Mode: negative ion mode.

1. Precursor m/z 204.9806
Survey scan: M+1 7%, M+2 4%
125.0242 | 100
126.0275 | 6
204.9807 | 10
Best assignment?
Ion C6H5O6S-, likely [M-H]- of C6H6O6S; structure open. Class: Organic sulfuric acids and derivatives. Estimated probability 0.99. Eluted at 244 s. Energy setting: 35.
Chance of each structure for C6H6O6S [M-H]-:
- 0.06 Pyrogallol-2-O-sulfate, O=S(=O)(O)Oc1c(O)cccc1O
- 0.06 4-hydroxycatechol sulfate, O=S(=O)(O)Oc1cc(O)ccc1O
- 0.04 Pyrogallol-1-O-sulphate, O=S(=O)(O)Oc1cccc(O)c1O
- 0.04 (3,4-dihydroxyphenyl) hydrogen sulfate, O=S(=O)(O)Oc1ccc(O)c(O)c1 (in silico)
- 0.80 something else
Peaks:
- m/z 204.9807 precursor
- m/z 125.0242 C6H5O3- (SO3 lost)

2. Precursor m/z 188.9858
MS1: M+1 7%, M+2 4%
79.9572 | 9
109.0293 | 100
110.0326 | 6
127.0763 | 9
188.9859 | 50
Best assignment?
Ion C6H5O5S-, likely [M-H]- of C6H6O5S; structure open. Estimated probability 1.00. Eluted at 246 s. Energy setting: 35.
Chance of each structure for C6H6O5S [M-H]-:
- 0.39 Pyrocatechol sulfate, O=S(=O)(O)Oc1ccccc1O
- 0.05 1-hydroxy-4-oxocyclohexa-2,5-diene-1-sulfonic acid, O=C1C=CC(O)(S(=O)(=O)O)C=C1
- 0.03 2,6-dioxocyclohex-3-ene-1-sulfonic acid, O=C1C=CCC(=O)C1S(=O)(=O)O
- 0.53 something else
Peaks:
- m/z 188.9859 precursor
- m/z 109.0293 C6H5O2- (SO3 lost)

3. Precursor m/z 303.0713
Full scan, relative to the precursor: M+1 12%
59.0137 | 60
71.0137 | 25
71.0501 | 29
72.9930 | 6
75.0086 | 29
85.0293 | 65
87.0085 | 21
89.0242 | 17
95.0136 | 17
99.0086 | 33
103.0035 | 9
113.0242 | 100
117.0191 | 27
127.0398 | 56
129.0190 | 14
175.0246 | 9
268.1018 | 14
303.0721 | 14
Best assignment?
Ion C12H15O9-, likely [M-H]- of C12H16O9; structure open. Class: Organooxygen compounds. Estimated probability 0.99. Eluted at 245 s. Energy setting: 35.
Chance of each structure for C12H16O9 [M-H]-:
- 0.16 CC1=C(OC2OC(C(=O)O)C(O)C(O)C2O)C(=O)C(C)O1 (in silico)
- 0.84 something else
Peaks:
- m/z 303.0721 precursor
- m/z 175.0246 C6H7O6- (C6H8O3 lost)
- m/z 129.0190 C5H5O4- (C7H10O5 lost)
- m/z 127.0398 C6H7O3- (C6H8O6 lost)
- m/z 117.0191 C4H5O4- (C8H10O5 lost)
- m/z 113.0242 C5H5O3- (C7H10O6 lost)
- m/z 103.0035 C3H3O4-
- m/z 99.0086 C4H3O3-
- m/z 95.0136 C5H3O2-
- m/z 89.0242 C3H5O3-
- m/z 87.0085 C3H3O3-
- m/z 85.0293 C4H5O2-
- m/z 75.0086 C2H3O3-
- m/z 72.9930 C2HO3-
- m/z 71.0501 C4H7O-
- m/z 71.0137 C3H3O2-
- m/z 59.0137 C2H3O2-

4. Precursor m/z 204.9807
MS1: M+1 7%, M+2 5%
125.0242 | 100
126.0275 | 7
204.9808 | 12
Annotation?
Ion C6H5O6S-, likely [M-H]- of C6H6O6S; structure open. Class: Organic sulfuric acids and derivatives. Estimated probability 0.99. Eluted at 245 s. Energy setting: 35.
Chance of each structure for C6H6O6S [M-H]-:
- 0.06 Pyrogallol-2-O-sulfate, O=S(=O)(O)Oc1c(O)cccc1O
- 0.06 4-hydroxycatechol sulfate, O=S(=O)(O)Oc1cc(O)ccc1O
- 0.04 Pyrogallol-1-O-sulphate, O=S(=O)(O)Oc1cccc(O)c1O
- 0.04 (3,4-dihydroxyphenyl) hydrogen sulfate, O=S(=O)(O)Oc1ccc(O)c(O)c1 (in silico)
- 0.80 something else
Peaks:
- m/z 204.9808 precursor
- m/z 125.0242 C6H5O3- (SO3 lost)

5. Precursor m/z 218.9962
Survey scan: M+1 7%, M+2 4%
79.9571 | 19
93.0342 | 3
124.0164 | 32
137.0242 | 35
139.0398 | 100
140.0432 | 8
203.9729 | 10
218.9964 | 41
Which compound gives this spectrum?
Ion C7H7O6S-, likely [M-H]- of C7H8O6S; structure open. Class: Organic sulfuric acids and derivatives. Estimated probability 0.96. Eluted at 246 s. Energy setting: 35.
Chance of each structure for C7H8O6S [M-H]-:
- 0.08 Methylpyrogallol sulfate 2, COc1cccc(OS(=O)(=O)O)c1O
- 0.08 Methylpyrogallol sulfate 1, COc1cccc(O)c1OS(=O)(=O)O
- 0.04 (4-hydroxy-2-methoxyphenyl) hydrogen sulfate, COc1cc(O)ccc1OS(=O)(=O)O
- 0.04 2-methylpyrogallol sulfate, COc1c(O)cccc1OS(=O)(=O)O
- 0.76 something else
Peaks:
- m/z 218.9964 precursor
- m/z 139.0398 C7H7O3- (SO3 lost)
- m/z 137.0242 C7H5O3- (H2O3S lost)
- m/z 124.0164 C6H4O3-•

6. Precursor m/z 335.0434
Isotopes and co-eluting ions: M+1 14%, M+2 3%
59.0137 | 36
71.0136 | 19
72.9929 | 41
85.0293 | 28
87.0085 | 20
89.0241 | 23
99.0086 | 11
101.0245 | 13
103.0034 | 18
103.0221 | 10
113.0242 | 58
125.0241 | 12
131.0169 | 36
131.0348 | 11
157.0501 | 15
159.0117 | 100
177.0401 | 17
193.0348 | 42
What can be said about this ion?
Ion C12H15O9S-, likely [M-H]- of C12H16O9S; structure open. Class: Organooxygen compounds. Estimated probability 0.97. Eluted at 250 s. Energy setting: 35.
Peaks:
- m/z 193.0348 C6H9O7- (C6H6O2S lost)
- m/z 177.0401 C6H9O6- (C6H6O3S lost)
- m/z 159.0117 C6H7O3S- (C6H8O6 lost)
- m/z 157.0501 C7H9O4- (C5H6O5S lost)
- m/z 131.0348 C5H7O4-
- m/z 131.0169 C5H7O2S-
- m/z 125.0241 C6H5O3-
- m/z 113.0242 C5H5O3-
- m/z 103.0221 C4H7OS-
- m/z 103.0034 C3H3O4-
- m/z 101.0245 C4H5O3-
- m/z 99.0086 C4H3O3-
- m/z 89.0241 C3H5O3-
- m/z 87.0085 C3H3O3-
- m/z 85.0293 C4H5O2-
- m/z 72.9929 C2HO3-
- m/z 71.0136 C3H3O2-
- m/z 59.0137 C2H3O2-

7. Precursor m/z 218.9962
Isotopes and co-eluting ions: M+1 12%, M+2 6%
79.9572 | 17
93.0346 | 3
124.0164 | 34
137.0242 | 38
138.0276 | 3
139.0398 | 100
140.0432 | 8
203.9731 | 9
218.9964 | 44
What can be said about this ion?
Ion C7H7O6S-, likely [M-H]- of C7H8O6S; structure open. Class: Organic sulfuric acids and derivatives. Estimated probability 0.96. Eluted at 247 s. Energy setting: 35.
Chance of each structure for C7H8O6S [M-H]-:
- 0.08 Methylpyrogallol sulfate 2, COc1cccc(OS(=O)(=O)O)c1O
- 0.08 Methylpyrogallol sulfate 1, COc1cccc(O)c1OS(=O)(=O)O
- 0.04 (4-hydroxy-2-methoxyphenyl) hydrogen sulfate, COc1cc(O)ccc1OS(=O)(=O)O
- 0.04 2-methylpyrogallol sulfate, COc1c(O)cccc1OS(=O)(=O)O
- 0.76 something else
Peaks:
- m/z 218.9964 precursor
- m/z 139.0398 C7H7O3- (SO3 lost)
- m/z 137.0242 C7H5O3- (H2O3S lost)
- m/z 124.0164 C6H4O3-•

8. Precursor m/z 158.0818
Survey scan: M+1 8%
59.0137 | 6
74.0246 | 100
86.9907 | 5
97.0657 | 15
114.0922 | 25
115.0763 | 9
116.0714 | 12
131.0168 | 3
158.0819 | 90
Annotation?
Ion C7H12NO3-, likely [M-H]- of C7H13NO3; structure open. Class: Carboxylic acids and derivatives. Estimated probability 0.95. Eluted at 250 s. Energy setting: 35.
Chance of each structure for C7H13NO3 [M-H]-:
- 0.07 Isovalerylglycine, CC(C)CC(=O)NCC(=O)O
- 0.07 Gly-C5:0, CCCCC(=O)NCC(=O)O
- 0.05 2-methylbutyrylglycine, CCC(C)C(=O)NCC(=O)O
- 0.81 something else
Peaks:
- m/z 158.0819 precursor
- m/z 116.0714 C5H10NO2- (C2H2O lost)
- m/z 115.0763 C6H11O2- (HNCO lost)
- m/z 114.0922 C6H12NO- (CO2 lost)
- m/z 97.0657 C6H9O- (CH3NO2 lost)
- m/z 74.0246 C2H4NO2- (C5H8O lost)
- m/z 59.0137 C2H3O2- (C5H9NO lost)

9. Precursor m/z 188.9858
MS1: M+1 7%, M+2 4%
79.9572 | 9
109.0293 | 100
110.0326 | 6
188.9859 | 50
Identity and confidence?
Ion C6H5O5S-, likely [M-H]- of C6H6O5S; structure open. Estimated probability 1.00. Eluted at 244 s. Energy setting: 35.
Chance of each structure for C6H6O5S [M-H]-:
- 0.27 Pyrocatechol sulfate, O=S(=O)(O)Oc1ccccc1O
- 0.05 Quinol sulfate, O=S(=O)(O)Oc1ccc(O)cc1
- 0.68 something else
Peaks:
- m/z 188.9859 precursor
- m/z 109.0293 C6H5O2- (SO3 lost)

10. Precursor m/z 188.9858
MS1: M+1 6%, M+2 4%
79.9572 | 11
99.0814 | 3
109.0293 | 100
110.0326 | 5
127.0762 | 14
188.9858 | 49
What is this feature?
Ion C6H5O5S-, likely [M-H]- of C6H6O5S; structure open. Estimated probability 1.00. Eluted at 250 s. Energy setting: 35.
Chance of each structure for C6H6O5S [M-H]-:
- 0.39 Pyrocatechol sulfate, O=S(=O)(O)Oc1ccccc1O
- 0.05 1-hydroxy-4-oxocyclohexa-2,5-diene-1-sulfonic acid, O=C1C=CC(O)(S(=O)(=O)O)C=C1
- 0.03 2,6-dioxocyclohex-3-ene-1-sulfonic acid, O=C1C=CCC(=O)C1S(=O)(=O)O
- 0.53 something else
Peaks:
- m/z 188.9858 precursor
- m/z 109.0293 C6H5O2- (SO3 lost)

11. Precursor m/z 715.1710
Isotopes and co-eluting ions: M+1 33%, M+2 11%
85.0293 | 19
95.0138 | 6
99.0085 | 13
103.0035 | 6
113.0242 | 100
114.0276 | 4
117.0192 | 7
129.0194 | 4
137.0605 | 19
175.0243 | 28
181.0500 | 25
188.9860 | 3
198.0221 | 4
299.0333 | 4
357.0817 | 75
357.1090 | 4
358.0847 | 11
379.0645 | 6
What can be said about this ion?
The ion is C30H35O20-. Class: Organooxygen compounds. Estimated probability 1.00. Eluted at 247 s. Energy setting: 35.
Peaks:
- m/z 357.0817 C15H17O10-
- m/z 181.0500 C9H9O4-
- m/z 175.0243 C6H7O6-
- m/z 137.0605 C8H9O2-
- m/z 129.0194 C5H5O4-
- m/z 117.0192 C4H5O4-
- m/z 113.0242 C5H5O3-
- m/z 103.0035 C3H3O4-
- m/z 99.0085 C4H3O3-
- m/z 95.0138 C5H3O2-
- m/z 85.0293 C4H5O2-

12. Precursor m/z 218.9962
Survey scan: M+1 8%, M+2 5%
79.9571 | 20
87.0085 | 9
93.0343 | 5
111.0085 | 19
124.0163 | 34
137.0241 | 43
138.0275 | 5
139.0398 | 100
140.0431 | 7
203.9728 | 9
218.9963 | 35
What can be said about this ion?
Ion C7H7O6S-, likely [M-H]- of C7H8O6S; structure open. Class: Organic sulfuric acids and derivatives. Estimated probability 0.94. Eluted at 249 s. Energy setting: 35.
Chance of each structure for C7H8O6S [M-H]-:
- 0.08 Methylpyrogallol sulfate 2, COc1cccc(OS(=O)(=O)O)c1O
- 0.08 Methylpyrogallol sulfate 1, COc1cccc(O)c1OS(=O)(=O)O
- 0.04 (4-hydroxy-2-methoxyphenyl) hydrogen sulfate, COc1cc(O)ccc1OS(=O)(=O)O
- 0.04 2-methylpyrogallol sulfate, COc1c(O)cccc1OS(=O)(=O)O
- 0.76 something else
Peaks:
- m/z 218.9963 precursor
- m/z 139.0398 C7H7O3- (SO3 lost)
- m/z 137.0241 C7H5O3- (H2O3S lost)
- m/z 124.0163 C6H4O3-•
- m/z 111.0085 C5H3O3- (C2H4O3S lost)
- m/z 93.0343 C6H5O- (CH2O5S lost)
- m/z 87.0085 C3H3O3- (C4H4O3S lost)

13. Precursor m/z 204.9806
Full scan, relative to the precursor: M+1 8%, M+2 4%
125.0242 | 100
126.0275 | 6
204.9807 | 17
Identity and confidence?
Ion C6H5O6S-, likely [M-H]- of C6H6O6S; structure open. Class: Organic sulfuric acids and derivatives. Estimated probability 1.00. Eluted at 248 s. Energy setting: 35.
Chance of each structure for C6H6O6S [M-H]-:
- 0.06 Pyrogallol-2-O-sulfate, O=S(=O)(O)Oc1c(O)cccc1O
- 0.06 4-hydroxycatechol sulfate, O=S(=O)(O)Oc1cc(O)ccc1O
- 0.04 Pyrogallol-1-O-sulphate, O=S(=O)(O)Oc1cccc(O)c1O
- 0.04 (3,4-dihydroxyphenyl) hydrogen sulfate, O=S(=O)(O)Oc1ccc(O)c(O)c1 (in silico)
- 0.80 something else
Peaks:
- m/z 204.9807 precursor
- m/z 125.0242 C6H5O3- (SO3 lost)

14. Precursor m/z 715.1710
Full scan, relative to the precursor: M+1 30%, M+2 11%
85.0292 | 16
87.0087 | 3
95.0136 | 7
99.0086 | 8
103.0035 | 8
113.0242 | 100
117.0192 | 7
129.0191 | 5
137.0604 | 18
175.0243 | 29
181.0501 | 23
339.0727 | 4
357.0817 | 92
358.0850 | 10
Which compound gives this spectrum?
The ion is C30H35O20-. Class: Organooxygen compounds. Estimated probability 1.00. Eluted at 246 s. Energy setting: 35.
Peaks:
- m/z 357.0817 C15H17O10-
- m/z 181.0501 C9H9O4-
- m/z 175.0243 C6H7O6-
- m/z 137.0604 C8H9O2-
- m/z 129.0191 C5H5O4-
- m/z 117.0192 C4H5O4-
- m/z 113.0242 C5H5O3-
- m/z 103.0035 C3H3O4-
- m/z 99.0086 C4H3O3-
- m/z 95.0136 C5H3O2-
- m/z 85.0292 C4H5O2-

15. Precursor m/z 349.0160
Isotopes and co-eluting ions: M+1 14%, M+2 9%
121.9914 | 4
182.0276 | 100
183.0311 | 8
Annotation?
Ion C11H13N2O7S2-, likely [M-H]- of C11H14N2O7S2; structure open. Class: Carboxylic acids and derivatives. Estimated probability 0.99. Eluted at 246 s. Energy setting: 35.
Chance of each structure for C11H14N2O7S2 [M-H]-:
- 0.16 CC(=O)Nc1ccc(OS(=O)(=O)O)c(SCC(N)C(=O)O)c1 (in silico)
- 0.03 NC(CSC(Cc1ccc(OS(=O)(=O)O)cc1)=NO)C(=O)O (in silico)
- 0.81 something else
Peaks:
- m/z 182.0276 C8H8NO2S- (C3H5NO5S lost)
- m/z 121.9914 C2H4NO3S-

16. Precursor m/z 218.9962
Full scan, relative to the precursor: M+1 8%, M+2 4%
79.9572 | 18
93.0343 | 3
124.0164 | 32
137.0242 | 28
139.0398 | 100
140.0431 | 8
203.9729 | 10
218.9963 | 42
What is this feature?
Ion C7H7O6S-, likely [M-H]- of C7H8O6S; structure open. Class: Organic sulfuric acids and derivatives. Estimated probability 0.97. Eluted at 244 s. Energy setting: 35.
Chance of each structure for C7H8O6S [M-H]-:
- 0.08 Methylpyrogallol sulfate 2, COc1cccc(OS(=O)(=O)O)c1O
- 0.08 Methylpyrogallol sulfate 1, COc1cccc(O)c1OS(=O)(=O)O
- 0.04 (4-hydroxy-2-methoxyphenyl) hydrogen sulfate, COc1cc(O)ccc1OS(=O)(=O)O
- 0.04 2-methylpyrogallol sulfate, COc1c(O)cccc1OS(=O)(=O)O
- 0.76 something else
Peaks:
- m/z 218.9963 precursor
- m/z 139.0398 C7H7O3- (SO3 lost)
- m/z 137.0242 C7H5O3- (H2O3S lost)
- m/z 124.0164 C6H4O3-•

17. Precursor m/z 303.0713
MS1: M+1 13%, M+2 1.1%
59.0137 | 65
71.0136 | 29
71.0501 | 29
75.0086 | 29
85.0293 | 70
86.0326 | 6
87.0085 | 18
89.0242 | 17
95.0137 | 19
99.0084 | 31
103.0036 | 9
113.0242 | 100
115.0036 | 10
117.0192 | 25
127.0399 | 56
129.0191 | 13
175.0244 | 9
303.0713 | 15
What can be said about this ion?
Ion C12H15O9-, likely [M-H]- of C12H16O9; structure open. Class: Organooxygen compounds. Estimated probability 0.99. Eluted at 244 s. Energy setting: 35.
Chance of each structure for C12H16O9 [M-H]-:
- 0.16 CC1=C(OC2OC(C(=O)O)C(O)C(O)C2O)C(=O)C(C)O1 (in silico)
- 0.84 something else
Peaks:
- m/z 303.0713 precursor
- m/z 175.0244 C6H7O6- (C6H8O3 lost)
- m/z 129.0191 C5H5O4- (C7H10O5 lost)
- m/z 127.0399 C6H7O3- (C6H8O6 lost)
- m/z 117.0192 C4H5O4- (C8H10O5 lost)
- m/z 115.0036 C4H3O4- (C8H12O5 lost)
- m/z 113.0242 C5H5O3- (C7H10O6 lost)
- m/z 103.0036 C3H3O4-
- m/z 99.0084 C4H3O3-
- m/z 95.0137 C5H3O2-
- m/z 89.0242 C3H5O3-
- m/z 87.0085 C3H3O3-
- m/z 85.0293 C4H5O2-
- m/z 75.0086 C2H3O3-
- m/z 71.0501 C4H7O-
- m/z 71.0136 C3H3O2-
- m/z 59.0137 C2H3O2-

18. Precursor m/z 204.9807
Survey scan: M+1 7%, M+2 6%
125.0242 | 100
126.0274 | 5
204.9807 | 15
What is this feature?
Ion C6H5O6S-, likely [M-H]- of C6H6O6S; structure open. Class: Organic sulfuric acids and derivatives. Estimated probability 1.00. Eluted at 247 s. Energy setting: 35.
Chance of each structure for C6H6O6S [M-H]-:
- 0.06 Pyrogallol-2-O-sulfate, O=S(=O)(O)Oc1c(O)cccc1O
- 0.06 4-hydroxycatechol sulfate, O=S(=O)(O)Oc1cc(O)ccc1O
- 0.04 Pyrogallol-1-O-sulphate, O=S(=O)(O)Oc1cccc(O)c1O
- 0.04 (3,4-dihydroxyphenyl) hydrogen sulfate, O=S(=O)(O)Oc1ccc(O)c(O)c1 (in silico)
- 0.80 something else
Peaks:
- m/z 204.9807 precursor
- m/z 125.0242 C6H5O3- (SO3 lost)

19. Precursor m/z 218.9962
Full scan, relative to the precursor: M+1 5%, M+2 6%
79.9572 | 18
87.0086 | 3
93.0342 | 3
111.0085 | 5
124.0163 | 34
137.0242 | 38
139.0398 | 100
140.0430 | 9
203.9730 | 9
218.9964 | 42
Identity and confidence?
Ion C7H7O6S-, likely [M-H]- of C7H8O6S; structure open. Class: Organic sulfuric acids and derivatives. Estimated probability 0.95. Eluted at 248 s. Energy setting: 35.
Chance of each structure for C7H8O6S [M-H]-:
- 0.13 COc1cc(OS(=O)(=O)O)ccc1O (in silico)
- 0.09 (4-hydroxy-2-methoxyphenyl) hydrogen sulfate, COc1cc(O)ccc1OS(=O)(=O)O
- 0.06 2-methylpyrogallol sulfate, COc1c(O)cccc1OS(=O)(=O)O
- 0.72 something else
Peaks:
- m/z 218.9964 precursor
- m/z 139.0398 C7H7O3- (SO3 lost)
- m/z 137.0242 C7H5O3- (H2O3S lost)
- m/z 124.0163 C6H4O3-•
- m/z 111.0085 C5H3O3- (C2H4O3S lost)

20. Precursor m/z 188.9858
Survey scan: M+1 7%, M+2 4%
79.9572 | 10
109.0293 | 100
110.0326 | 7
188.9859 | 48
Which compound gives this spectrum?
Ion C6H5O5S-, likely [M-H]- of C6H6O5S; structure open. Estimated probability 1.00. Eluted at 245 s. Energy setting: 35.
Chance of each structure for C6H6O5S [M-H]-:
- 0.27 Pyrocatechol sulfate, O=S(=O)(O)Oc1ccccc1O
- 0.05 Quinol sulfate, O=S(=O)(O)Oc1ccc(O)cc1
- 0.68 something else
Peaks:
- m/z 188.9859 precursor
- m/z 109.0293 C6H5O2- (SO3 lost)

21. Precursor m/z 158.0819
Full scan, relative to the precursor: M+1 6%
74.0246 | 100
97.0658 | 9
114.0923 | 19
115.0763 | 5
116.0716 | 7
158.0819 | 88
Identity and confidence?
Ion C7H12NO3-, likely [M-H]- of C7H13NO3; structure open. Class: Carboxylic acids and derivatives. Estimated probability 0.97. Eluted at 248 s. Energy setting: 35.
Chance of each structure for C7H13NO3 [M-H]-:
- 0.08 Isovalerylglycine, CC(C)CC(=O)NCC(=O)O
- 0.07 Gly-C5:0, CCCCC(=O)NCC(=O)O
- 0.05 2-methylbutyrylglycine, CCC(C)C(=O)NCC(=O)O
- 0.80 something else
Peaks:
- m/z 158.0819 precursor
- m/z 116.0716 C5H10NO2- (C2H2O lost)
- m/z 115.0763 C6H11O2- (HNCO lost)
- m/z 114.0923 C6H12NO- (CO2 lost)
- m/z 97.0658 C6H9O- (CH3NO2 lost)
- m/z 74.0246 C2H4NO2- (C5H8O lost)

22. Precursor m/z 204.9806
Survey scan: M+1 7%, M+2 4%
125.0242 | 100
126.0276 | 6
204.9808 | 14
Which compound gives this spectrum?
Ion C6H5O6S-, likely [M-H]- of C6H6O6S; structure open. Class: Organic sulfuric acids and derivatives. Estimated probability 0.99. Eluted at 246 s. Energy setting: 35.
Chance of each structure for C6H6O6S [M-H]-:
- 0.06 Pyrogallol-2-O-sulfate, O=S(=O)(O)Oc1c(O)cccc1O
- 0.06 4-hydroxycatechol sulfate, O=S(=O)(O)Oc1cc(O)ccc1O
- 0.04 Pyrogallol-1-O-sulphate, O=S(=O)(O)Oc1cccc(O)c1O
- 0.04 (3,4-dihydroxyphenyl) hydrogen sulfate, O=S(=O)(O)Oc1ccc(O)c(O)c1 (in silico)
- 0.80 something else
Peaks:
- m/z 204.9808 precursor
- m/z 125.0242 C6H5O3- (SO3 lost)

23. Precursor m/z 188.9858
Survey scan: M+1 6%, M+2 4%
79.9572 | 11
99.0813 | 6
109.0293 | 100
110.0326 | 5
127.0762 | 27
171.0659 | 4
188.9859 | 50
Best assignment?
Ion C6H5O5S-, likely [M-H]- of C6H6O5S; structure open. Estimated probability 1.00. Eluted at 248 s. Energy setting: 35.
Chance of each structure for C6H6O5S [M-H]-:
- 0.39 Pyrocatechol sulfate, O=S(=O)(O)Oc1ccccc1O
- 0.05 1-hydroxy-4-oxocyclohexa-2,5-diene-1-sulfonic acid, O=C1C=CC(O)(S(=O)(=O)O)C=C1
- 0.03 2,6-dioxocyclohex-3-ene-1-sulfonic acid, O=C1C=CCC(=O)C1S(=O)(=O)O
- 0.53 something else
Peaks:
- m/z 188.9859 precursor
- m/z 109.0293 C6H5O2- (SO3 lost)

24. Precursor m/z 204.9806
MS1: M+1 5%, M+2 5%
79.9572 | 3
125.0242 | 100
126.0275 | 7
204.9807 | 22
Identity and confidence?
Ion C6H5O6S-, likely [M-H]- of C6H6O6S; structure open. Class: Organic sulfuric acids and derivatives. Estimated probability 1.00. Eluted at 250 s. Energy setting: 35.
Chance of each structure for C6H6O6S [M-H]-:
- 0.06 Pyrogallol-2-O-sulfate, O=S(=O)(O)Oc1c(O)cccc1O
- 0.06 4-hydroxycatechol sulfate, O=S(=O)(O)Oc1cc(O)ccc1O
- 0.04 Pyrogallol-1-O-sulphate, O=S(=O)(O)Oc1cccc(O)c1O
- 0.04 (3,4-dihydroxyphenyl) hydrogen sulfate, O=S(=O)(O)Oc1ccc(O)c(O)c1 (in silico)
- 0.80 something else
Peaks:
- m/z 204.9807 precursor
- m/z 125.0242 C6H5O3- (SO3 lost)

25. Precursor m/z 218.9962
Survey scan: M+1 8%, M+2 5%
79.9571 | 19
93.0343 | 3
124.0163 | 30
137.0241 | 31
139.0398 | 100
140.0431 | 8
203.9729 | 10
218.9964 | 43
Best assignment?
Ion C7H7O6S-, likely [M-H]- of C7H8O6S; structure open. Class: Organic sulfuric acids and derivatives. Estimated probability 0.95. Eluted at 245 s. Energy setting: 35.
Chance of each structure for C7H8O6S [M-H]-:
- 0.13 COc1cc(OS(=O)(=O)O)ccc1O (in silico)
- 0.09 (4-hydroxy-2-methoxyphenyl) hydrogen sulfate, COc1cc(O)ccc1OS(=O)(=O)O
- 0.06 2-methylpyrogallol sulfate, COc1c(O)cccc1OS(=O)(=O)O
- 0.72 something else
Peaks:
- m/z 218.9964 precursor
- m/z 139.0398 C7H7O3- (SO3 lost)
- m/z 137.0241 C7H5O3- (H2O3S lost)
- m/z 124.0163 C6H4O3-•

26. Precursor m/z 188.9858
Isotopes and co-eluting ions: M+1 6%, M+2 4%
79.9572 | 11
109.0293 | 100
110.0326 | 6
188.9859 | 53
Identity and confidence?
Ion C6H5O5S-, likely [M-H]- of C6H6O5S; structure open. Estimated probability 1.00. Eluted at 243 s. Energy setting: 35.
Chance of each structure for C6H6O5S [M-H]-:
- 0.27 Pyrocatechol sulfate, O=S(=O)(O)Oc1ccccc1O
- 0.05 Quinol sulfate, O=S(=O)(O)Oc1ccc(O)cc1
- 0.68 something else
Peaks:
- m/z 188.9859 precursor
- m/z 109.0293 C6H5O2- (SO3 lost)

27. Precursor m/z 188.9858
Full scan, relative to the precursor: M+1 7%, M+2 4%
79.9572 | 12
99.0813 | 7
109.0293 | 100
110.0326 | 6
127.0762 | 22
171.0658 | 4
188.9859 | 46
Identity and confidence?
Ion C6H5O5S-, likely [M-H]- of C6H6O5S; structure open. Estimated probability 1.00. Eluted at 249 s. Energy setting: 35.
Chance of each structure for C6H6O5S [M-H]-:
- 0.39 Pyrocatechol sulfate, O=S(=O)(O)Oc1ccccc1O
- 0.05 1-hydroxy-4-oxocyclohexa-2,5-diene-1-sulfonic acid, O=C1C=CC(O)(S(=O)(=O)O)C=C1
- 0.03 2,6-dioxocyclohex-3-ene-1-sulfonic acid, O=C1C=CCC(=O)C1S(=O)(=O)O
- 0.53 something else
Peaks:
- m/z 188.9859 precursor
- m/z 109.0293 C6H5O2- (SO3 lost)

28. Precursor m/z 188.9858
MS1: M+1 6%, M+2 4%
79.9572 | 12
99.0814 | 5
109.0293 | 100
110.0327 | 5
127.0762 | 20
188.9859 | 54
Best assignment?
Ion C6H5O5S-, likely [M-H]- of C6H6O5S; structure open. Estimated probability 1.00. Eluted at 247 s. Energy setting: 35.
Chance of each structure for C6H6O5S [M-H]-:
- 0.39 Pyrocatechol sulfate, O=S(=O)(O)Oc1ccccc1O
- 0.05 1-hydroxy-4-oxocyclohexa-2,5-diene-1-sulfonic acid, O=C1C=CC(O)(S(=O)(=O)O)C=C1
- 0.03 2,6-dioxocyclohex-3-ene-1-sulfonic acid, O=C1C=CCC(=O)C1S(=O)(=O)O
- 0.53 something else
Peaks:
- m/z 188.9859 precursor
- m/z 109.0293 C6H5O2- (SO3 lost)

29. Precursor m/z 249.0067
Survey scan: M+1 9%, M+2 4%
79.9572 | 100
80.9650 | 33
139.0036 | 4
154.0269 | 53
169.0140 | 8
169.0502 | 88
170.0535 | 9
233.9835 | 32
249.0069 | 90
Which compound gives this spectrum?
Ion C8H9O7S-, likely [M-H]- of C8H10O7S; structure open. Class: Organic sulfuric acids and derivatives. Estimated probability 1.00. Eluted at 251 s. Energy setting: 35.
Chance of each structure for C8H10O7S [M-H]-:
- 0.06 COc1cc(O)cc(OC)c1OS(=O)(=O)O (in silico)
- 0.06 COc1cc(OS(=O)(=O)O)cc(OC)c1O (in silico)
- 0.88 something else
Peaks:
- m/z 249.0069 precursor
- m/z 233.9835 C7H6O7S-•
- m/z 169.0502 C8H9O4- (SO3 lost)
- m/z 169.0140 C7H5O5- (CH4O2S lost)
- m/z 154.0269 C7H6O4-•
- m/z 80.9650 HO3S- (C8H8O4 lost)

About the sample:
Mass spectrometer: Thermo Orbitrap Exploris 480
Run type: pooled QC
Sample: chromatography: Reversed phase; ACQUITY UPLC HSS C18 (100 x 2.1mm,1.8um); material: Urine
Dataset: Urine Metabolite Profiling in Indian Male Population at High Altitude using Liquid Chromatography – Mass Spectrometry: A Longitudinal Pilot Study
